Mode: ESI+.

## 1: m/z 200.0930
# Major, >15%
109.0400	118.0402 [C6H4N3+ loss of C4H6N2]	132.0557 [C7H6N3+ loss of C3H4N2]	133.0637 [C7H7N3+•]	136.0506	159.0667 [C8H7N4+ loss of C2H3N]	160.0744 [C8H8N4+•]	200.0932 [C10H10N5+ precursor]
# Minor, <15%
81.0453 [C4H5N2+]	120.0561 [C6H6N3+ loss of C4H4N2]	122.0715 [C6H8N3+ loss of C4H2N2]	173.0824 [C9H9N4+ loss of HCN]
Ion formula C10H10N5+; adduct and structure open. (p = 0.93). Eluted at 713 s.

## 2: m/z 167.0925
# Major, >15%
125.0824 [C5H9N4+ loss of C2H2O]
# Minor, <15%
109.0763 [C6H9N2+ loss of CH2N2O]	150.1026	167.0929 [C7H11N4O+ precursor]
Likely formula C7H10N4O ([M+H]+, ion C7H11N4O+). Likely class: Organonitrogen compounds. (p = 0.94). Eluted at 712 s.
Structure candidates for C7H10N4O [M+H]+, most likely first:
  CC(=O)Nc1nc(C)nc(C)n1 (in silico), p=6%
  CC(=O)Nc1nnc(C)c(C)n1 (in silico), p=5%
  N-[6-(methylamino)pyrimidin-4-yl]acetamide, CNc1cc(NC(C)=O)ncn1, p=4%
  not listed, p=85%

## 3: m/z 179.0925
# Major, >15%
95.0609 [C5H7N2+ loss of C3H4N2O]	137.0822 [C6H9N4+ loss of C2H2O]	179.0936 [C8H11N4O+ precursor]
# Minor, <15%
81.0453 [C4H5N2+ loss of C4H6N2O]	96.0560 [C4H6N3+ loss of C4H5NO]	97.0766 [C5H9N2+ loss of C3H2N2O]	110.0714 [C5H8N3+ loss of C3H3NO]	120.0559 [C6H6N3+ loss of C2H5NO]	136.0868 [C7H10N3+ loss of HNCO]	138.0663 [C6H8N3O+ loss of C2H3N]	138.1025	161.0827 [C8H9N4+ loss of H2O]	162.1023
Ion formula C8H11N4O+; adduct and structure open. (p = 0.96). Eluted at 709 s.

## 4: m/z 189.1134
# Major, >15%
107.0608 [C6H7N2+ loss of C4H6N2]	148.0868 [C8H10N3+ loss of C2H3N]	189.1135 [C10H13N4+ precursor]
# Minor, <15%
149.0944	162.1024 [C9H12N3+ loss of HCN]
Ion formula C10H13N4+; adduct and structure open. (p = 0.99). Eluted at 747 s.

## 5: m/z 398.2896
# Major, >15%
85.1017 [C6H13+]	117.0549 [C5H9O3+]	121.0650 [C8H9O+]	255.1225 [C13H19O5+]
# Minor, <15%
133.0650 [C9H9O+]	135.0808 [C9H11O+]	149.0960 [C10H13O+]	165.0911 [C10H13O2+]	177.0909 [C11H13O2+]	227.1277 [C12H19O4+]
Ion formula C22H40NO5+; adduct and structure open. (p = 1.00). Eluted at 657 s.

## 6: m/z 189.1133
# Major, >15%
107.0608 [C6H7N2+ loss of C4H6N2]	148.0869 [C8H10N3+ loss of C2H3N]	189.1137 [C10H13N4+ precursor]
# Minor, <15%
149.0946	174.0778
Ion formula C10H13N4+; adduct and structure open. (p = 0.99). Eluted at 707 s.

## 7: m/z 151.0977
# Major, >15%
110.0716 [C5H8N3+ loss of C2H3N]	111.0794	124.0870 [C6H10N3+ loss of HCN]	134.0713 [C7H8N3+ loss of NH3]	151.0977 [C7H11N4+ precursor]
# Minor, <15%
83.0609 [C4H7N2+ loss of C3H4N2]	93.0453 [C5H5N2+ loss of C2H6N2]	109.0763 [C6H9N2+ loss of CH2N2]
Ion formula C7H11N4+; adduct and structure open. (p = 0.99). Eluted at 690 s.

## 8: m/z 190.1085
# Major, >15%
80.0501 [C5H6N+]	108.0563 [C5H6N3+ loss of C4H6N2]	122.0716 [C6H8N3+ loss of C3H4N2]	124.0871 [C6H10N3+ loss of C3H2N2]	148.0869 [C8H10N3+ loss of CH2N2]	149.0819 [C7H9N4+ loss of C2H3N]	150.0901 [C7H10N4+•]	163.0976 [C8H11N4+ loss of HCN]	173.0821 [C9H9N4+ loss of NH3]	190.1085 [C9H12N5+ precursor]
# Minor, <15%
81.0454 [C4H5N2+]	107.0610 [C6H7N2+ loss of C3H5N3]	110.0717 [C5H8N3+ loss of C4H4N2]	132.0560 [C7H6N3+ loss of C2H6N2]
Ion formula C9H12N5+; adduct and structure open. (p = 0.99). Eluted at 723 s.

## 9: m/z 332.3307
# Major, >15%
91.0547 [C7H7+]	119.0857 [C9H11+]	240.2684 [C16H34N+ loss of C7H8]	332.3310 [C23H42N+ precursor]
# Minor, <15%
212.2372 [C14H30N+]
Tentative composition C23H42N+. (p = 0.79). Eluted at 783 s.

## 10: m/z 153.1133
# Major, >15%
85.0766 [C4H9N2+ loss of C3H4N2]	95.0608 [C5H7N2+ loss of C2H6N2]	110.0716 [C5H8N3+ loss of C2H5N]	111.0796	111.0918 [C6H11N2+ loss of CH2N2]	112.0872 [C5H10N3+ loss of C2H3N]	136.0868 [C7H10N3+ loss of NH3]	153.1132 [C7H13N4+ precursor]
# Minor, <15%
109.0763 [C6H9N2+ loss of CH4N2]	126.1026 [C6H12N3+ loss of HCN]
Ion formula C7H13N4+; adduct and structure open. (p = 1.00). Eluted at 734 s.

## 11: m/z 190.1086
# Major, >15%
80.0500 [C5H6N+]	108.0563 [C5H6N3+ loss of C4H6N2]	122.0713 [C6H8N3+ loss of C3H4N2]	124.0871 [C6H10N3+ loss of C3H2N2]	148.0867 [C8H10N3+ loss of CH2N2]	149.0818 [C7H9N4+ loss of C2H3N]	150.0896 [C7H10N4+•]	163.0974 [C8H11N4+ loss of HCN]	173.0821 [C9H9N4+ loss of NH3]	190.1089 [C9H12N5+ precursor]
# Minor, <15%
107.0607 [C6H7N2+ loss of C3H5N3]	110.0714 [C5H8N3+ loss of C4H4N2]	132.0555 [C7H6N3+ loss of C2H6N2]	167.0064
Ion formula C9H12N5+; adduct and structure open. (p = 0.99). Eluted at 770 s.

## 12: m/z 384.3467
# Major, >15%
81.0705 [C6H9+]	83.0861 [C6H11+]	95.0860 [C7H11+]	97.1016 [C7H13+]	135.1169 [C10H15+]	303.3043	321.3151 [C22H41O+ loss of CH5NO2]	338.3416 [C22H44NO+ loss of CH2O2]
# Minor, <15%
107.0858 [C8H11+]	109.1014 [C8H13+]	111.1172 [C8H15+]	114.0916 [C6H12NO+]	121.1013 [C9H13+]	149.1325 [C11H17+]
Likely formula C23H45NO3 ([M+H]+, ion C23H46NO3+). (p = 0.98). Eluted at 687 s.
Structure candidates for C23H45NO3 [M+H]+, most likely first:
  23-amino-23-oxotricosanoic acid, NC(=O)CCCCCCCCCCCCCCCCCCCCCC(=O)O, p=14%
  not listed, p=86%

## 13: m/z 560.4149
# Major, >15%
85.1017 [C6H13+]	87.0446 [C4H7O2+]	89.0602	121.0650 [C8H9O+]	133.0860	165.0910 [C10H13O2+]	177.1123	261.2211 [C18H29O+]	305.2471	403.2327 [C20H35O8+]	543.3889 [C30H55O8+ loss of NH3]
# Minor, <15%
103.0394 [C4H7O3+]	147.0804 [C10H11O+]	209.1169 [C12H17O3+]
Ion formula C30H58NO8+; adduct and structure open. (p = 0.99). Eluted at 647 s.

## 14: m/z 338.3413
# Major, >15%
81.0704 [C6H9+]	83.0861 [C6H11+]	95.0860 [C7H11+]	97.0652 [C6H9O+]	97.1016 [C7H13+]	109.1014 [C8H13+]	111.1171 [C8H15+]	114.0916 [C6H12NO+]	121.1014 [C9H13+]	135.1169 [C10H15+]	149.1324 [C11H17+]	303.3044 [C22H39+ loss of H2O + NH3]	321.3148	338.3415 [C22H44NO+ precursor]
Ion formula C22H44NO+; adduct and structure open. Likely class: Fatty Acyls. (p = 1.00). Eluted at 686 s.

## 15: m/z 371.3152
# Major, >15%
101.0602 [C5H9O2+]	111.0444 [C6H7O2+]	129.0548 [C6H9O3+]	147.0652 [C6H11O4+]
# Minor, <15%
83.0497 [C5H7O+]
[M+H]+ of C22H42O4. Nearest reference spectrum Di(2-ethylhexyl) adipate, CCCCC(CC)COC(=O)CCCCC(=O)OCC(CC)CCCC; the fit is partial, so an isomer is as likely. (Fatty Acyls). Eluted at 708 s.

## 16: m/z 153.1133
# Major, >15%
85.0766 [C4H9N2+ loss of C3H4N2]	95.0608 [C5H7N2+ loss of C2H6N2]	110.0716 [C5H8N3+ loss of C2H5N]	111.0796	111.0918 [C6H11N2+ loss of CH2N2]	112.0872 [C5H10N3+ loss of C2H3N]	136.0870 [C7H10N3+ loss of NH3]	153.1134 [C7H13N4+ precursor]
# Minor, <15%
109.0763 [C6H9N2+ loss of CH4N2]	126.1026 [C6H12N3+ loss of HCN]
Ion formula C7H13N4+; adduct and structure open. (p = 1.00). Eluted at 711 s.

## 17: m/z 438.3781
# Major, >15%
89.0602	133.0860	227.2009 [C14H27O2+]	239.1488 [C10H23O6+]
# Minor, <15%
85.1020 [C6H13+]	151.0967 [C6H15O4+]	177.1126	421.3515
Likely formula C23H48O6 ([M+NH4]+, ion C23H52NO6+). Likely class: Organooxygen compounds. (p = 0.94). Eluted at 660 s.
Structure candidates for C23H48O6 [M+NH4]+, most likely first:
  2-[2-[2-[2-(2-tridecoxyethoxy)ethoxy]ethoxy]ethoxy]ethanol, CCCCCCCCCCCCCOCCOCCOCCOCCOCCO, p=45%
  not listed, p=55%

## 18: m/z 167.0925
# Major, >15%
125.0823 [C5H9N4+ loss of C2H2O]
# Minor, <15%
109.0763 [C6H9N2+ loss of CH2N2O]	150.1025	167.0929 [C7H11N4O+ precursor]
Ion formula C7H11N4O+; adduct and structure open. Likely class: Organonitrogen compounds. (p = 0.98). Eluted at 689 s.

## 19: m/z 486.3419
# Major, >15%
85.1017 [C6H13+]	87.0446 [C4H7O2+]	89.0602	103.0393 [C4H7O3+]	121.0649 [C8H9O+]	131.0703 [C6H11O3+]	135.0805 [C9H11O+]	149.0961 [C10H13O+]	165.0909 [C10H13O2+]	177.0911 [C11H13O2+]	179.1065 [C11H15O2+]	197.1172 [C11H17O3+]	265.1432 [C15H21O4+]	329.1592 [C16H25O7+]
Tentative composition C26H48NO7+. (p = 0.82). Eluted at 645 s.

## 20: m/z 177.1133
# Major, >15%
95.0610 [C5H7N2+ loss of C4H6N2]	122.0714 [C6H8N3+ loss of C3H5N]	134.0713 [C7H8N3+ loss of C2H5N]	135.0763	136.0872 [C7H10N3+ loss of C2H3N]	177.1137 [C9H13N4+ precursor]
# Minor, <15%
82.0532	83.0611 [C4H7N2+ loss of C5H6N2]	97.0765 [C5H9N2+ loss of C4H4N2]	109.0768 [C6H9N2+ loss of C3H4N2]	135.0667 [C6H7N4+ loss of C3H6]	137.0944 [C7H11N3+•]	150.1025 [C8H12N3+ loss of HCN]	160.0868 [C9H10N3+ loss of NH3]
Ion formula C9H13N4+; adduct and structure open. (p = 1.00). Eluted at 761 s.

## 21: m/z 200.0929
# Major, >15%
109.0399	118.0402 [C6H4N3+ loss of C4H6N2]	132.0558 [C7H6N3+ loss of C3H4N2]	133.0634 [C7H7N3+•]	136.0505	159.0665 [C8H7N4+ loss of C2H3N]	160.0743 [C8H8N4+•]	173.0821 [C9H9N4+ loss of HCN]	200.0930 [C10H10N5+ precursor]
# Minor, <15%
105.0450 [C6H5N2+ loss of C4H5N3]	120.0558 [C6H6N3+ loss of C4H4N2]
Ion formula C10H10N5+; adduct and structure open. (p = 0.93). Eluted at 681 s.

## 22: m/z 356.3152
# Major, >15%
81.0705 [C6H9+]	83.0862 [C6H11+]	95.0859 [C7H11+]	109.1015 [C8H13+]	121.1016 [C9H13+]	127.1119 [C8H15O+]	175.1481 [C13H19+]	177.1646 [C13H21+]	193.1592 [C13H21O+]	195.1743 [C13H23O+]	212.2010 [C13H26NO+]	228.1956 [C13H26NO2+]	321.2785 [C21H37O2+ loss of H2O + NH3]	339.2900 [C21H39O3+ loss of NH3]
Ion formula C21H42NO3+; adduct and structure open. (p = 0.94). Eluted at 660 s.

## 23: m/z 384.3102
# Major, >15%
85.1018 [C6H13+]	89.0602	121.0650 [C8H9O+]	133.0860	165.0911 [C10H13O2+]	227.1277 [C12H19O4+]
# Minor, <15%
93.0703 [C7H9+]	95.0497 [C6H7O+]	139.0752 [C8H11O2+]	147.0806 [C10H11O+]	209.1170 [C12H17O3+]
Likely formula C22H38O4 ([M+NH4]+, ion C22H42NO4+). (p = 0.95). Eluted at 650 s.
Structure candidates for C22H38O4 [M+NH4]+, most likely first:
  2-[2-(2-decoxyethoxy)ethoxy]ethoxybenzene, CCCCCCCCCCOCCOCCOCCOc1ccccc1, p=12%
  not listed, p=88%

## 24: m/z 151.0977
# Major, >15%
110.0716 [C5H8N3+ loss of C2H3N]	111.0794	124.0871 [C6H10N3+ loss of HCN]	134.0713 [C7H8N3+ loss of NH3]	151.0977 [C7H11N4+ precursor]
# Minor, <15%
83.0609 [C4H7N2+ loss of C3H4N2]	84.0562 [C3H6N3+ loss of C4H5N]	93.0453 [C5H5N2+ loss of C2H6N2]	109.0764 [C6H9N2+ loss of CH2N2]
Ion formula C7H11N4+; adduct and structure open. (p = 0.99). Eluted at 764 s.

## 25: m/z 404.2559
# Major, >15%
85.1017 [C6H13+]	89.0602	133.0860	155.0258 [C8H8ClO+]	199.0520 [C10H12ClO2+]	261.0887 [C12H18ClO4+]	281.1665
# Minor, <15%
129.0103 [C6H6ClO+]	169.0414	173.0368 [C8H10ClO2+]	243.0782	325.1942	387.2287
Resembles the [M+NH4]+ spectrum of MG 18:3 (m/z 370.2952); the precursor differs by +Cl -H. Formula C21H35ClO4, [M+NH4]+. Reads as a chlorinated form. The formula is firmer than the structure. Eluted at 649 s.

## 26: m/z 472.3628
# Major, >15%
85.1017 [C6H13+]	89.0602	121.0650 [C8H9O+]	133.0860	165.0909 [C10H13O2+]	209.1171 [C12H17O3+]	305.2470	315.1801 [C16H27O6+]	455.3357
# Minor, <15%
87.0447 [C4H7O2+]	93.0703 [C7H9+]	103.0393 [C4H7O3+]	147.0802 [C10H11O+]	261.2209
Ion formula C26H50NO6+; adduct and structure open. Likely class: Benzene and substituted derivatives. (p = 1.00). Eluted at 649 s.

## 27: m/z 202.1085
# Major, >15%
120.0559 [C6H6N3+ loss of C4H6N2]	161.0822 [C8H9N4+ loss of C2H3N]	179.0927	202.1087 [C10H12N5+ precursor]
# Minor, <15%
79.0297 [C4H3N2+]	93.0452 [C5H5N2+]	121.0636	134.0713 [C7H8N3+ loss of C3H4N2]	175.0981 [C9H11N4+ loss of HCN]
Ion formula C10H12N5+; adduct and structure open. (p = 0.99). Eluted at 673 s.

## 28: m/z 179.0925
# Major, >15%
95.0608 [C5H7N2+ loss of C3H4N2O]	137.0822 [C6H9N4+ loss of C2H2O]	179.0932 [C8H11N4O+ precursor]
# Minor, <15%
81.0453 [C4H5N2+ loss of C4H6N2O]	97.0764 [C5H9N2+ loss of C3H2N2O]	110.0717 [C5H8N3+ loss of C3H3NO]	120.0557 [C6H6N3+ loss of C2H5NO]	136.0869 [C7H10N3+ loss of HNCO]	138.1025	161.0822 [C8H9N4+ loss of H2O]	162.1028
Ion formula C8H11N4O+; adduct and structure open. (p = 0.96). Eluted at 681 s.

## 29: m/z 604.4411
# Major, >15%
85.1017 [C6H13+]	87.0446 [C4H7O2+]	89.0602	121.0649 [C8H9O+]	133.0860	147.0803 [C10H11O+]	165.0908 [C10H13O2+]	177.1124	261.2213 [C18H29O+]	305.2477 [C20H33O2+]
# Minor, <15%
135.0807 [C9H11O+]	149.0960 [C10H13O+]	447.2574	587.4175 [C32H59O9+ loss of NH3]
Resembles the [M+NH4]+ spectrum of Nonoxynol-9 (CCCCCCCCCc1ccc(OCCOCCOCCOCCOCCOCCOCCOCCOCCO)cc1, m/z 634.4525); the precursor differs by -CH2O. So [M+NH4]+ of C32H58O9. The formula is firmer than the structure. Eluted at 650 s.

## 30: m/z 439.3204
# Major, >15%
297.1848 [C20H25O2+]	353.2473 [C24H33O2+ loss of C5H10O]	439.3206 [C29H43O3+ precursor]
# Minor, <15%
109.1016 [C8H13+]	149.1325 [C11H17+]	195.1377 [C12H19O2+]	327.1958 [C21H27O3+]	382.9454
Ion formula C29H43O3+; adduct and structure open. (p = 0.97). Eluted at 669 s.

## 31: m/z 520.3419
# Major, >15%
163.1117 [C11H15O+]	167.0556	175.1117 [C12H15O+]	213.0910 [C14H13O2+]	269.1538 [C18H21O2+]	297.1485 [C19H21O3+]	299.0616	300.0622	353.2111 [C23H29O3+]
# Minor, <15%
91.0583	119.0494 [C8H7O+]	149.0446	241.0865 [C15H13O3+]	345.9764
Likely formula C33H42O4 ([M+NH4]+, ion C33H46NO4+). (p = 0.94). Eluted at 668 s.

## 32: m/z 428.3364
# Major, >15%
85.1017 [C6H13+]	89.0602	121.0650 [C8H9O+]	133.0860	165.0909 [C10H13O2+]	271.1539 [C14H23O5+]
# Minor, <15%
87.0446 [C4H7O2+]	93.0706 [C7H9+]	135.0804 [C9H11O+]	147.0806 [C10H11O+]	177.1126	209.1171 [C12H17O3+]	221.1171 [C13H17O3+]	411.3103 [C24H43O5+ loss of NH3]
Ion formula C24H46NO5+; adduct and structure open. (p = 1.00). Eluted at 650 s.

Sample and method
Source given for the study: environmental samples
Acquired on: Q Exactive
Preparation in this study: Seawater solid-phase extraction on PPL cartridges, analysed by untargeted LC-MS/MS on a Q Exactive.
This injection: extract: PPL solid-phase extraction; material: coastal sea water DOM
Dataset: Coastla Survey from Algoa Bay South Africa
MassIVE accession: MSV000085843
